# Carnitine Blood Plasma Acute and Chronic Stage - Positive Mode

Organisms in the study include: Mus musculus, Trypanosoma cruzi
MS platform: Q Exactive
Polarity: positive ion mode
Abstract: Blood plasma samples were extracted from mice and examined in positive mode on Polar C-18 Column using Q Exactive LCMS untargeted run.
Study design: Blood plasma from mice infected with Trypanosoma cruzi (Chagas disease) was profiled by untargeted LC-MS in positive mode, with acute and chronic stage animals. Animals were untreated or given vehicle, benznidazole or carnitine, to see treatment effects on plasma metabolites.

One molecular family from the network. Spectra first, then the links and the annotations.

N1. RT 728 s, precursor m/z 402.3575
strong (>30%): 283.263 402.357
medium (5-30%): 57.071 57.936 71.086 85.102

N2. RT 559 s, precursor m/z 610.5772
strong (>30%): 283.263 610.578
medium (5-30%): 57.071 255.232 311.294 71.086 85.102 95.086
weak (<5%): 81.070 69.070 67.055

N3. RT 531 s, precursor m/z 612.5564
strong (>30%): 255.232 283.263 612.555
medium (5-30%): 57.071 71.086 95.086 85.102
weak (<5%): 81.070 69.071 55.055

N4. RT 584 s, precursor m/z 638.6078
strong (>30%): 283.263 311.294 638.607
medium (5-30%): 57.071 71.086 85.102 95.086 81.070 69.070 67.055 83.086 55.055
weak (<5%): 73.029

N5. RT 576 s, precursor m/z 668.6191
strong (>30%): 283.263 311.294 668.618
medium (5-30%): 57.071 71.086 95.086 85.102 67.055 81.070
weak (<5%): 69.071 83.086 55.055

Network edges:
N4 to N5: +30.011, +CH2O
N3 to N5: +56.063, +C4H8
N2 to N4: +28.031, +C2H4
N1 to N2: +208.220, +C15H28

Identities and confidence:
N5: Ion formula probably C41H82NO5+.
N4: Fragment formulas: 283.263 C18H35O2+, 85.102 C6H13+, 71.086 C5H11+, 57.071 C4H9+. The ion is C40H80NO4+. (p = 0.95)
N3: Assigned ions: 283.263 C18H35O2+, 255.232 C16H31O2+. C37H74NO5+; most likely C37H74NO5 as [M]+. No structure assigned. (p = 0.84)
N2: The ion is C38H76NO4+.
N1: The ion is C23H48NO4+. (p = 0.99)
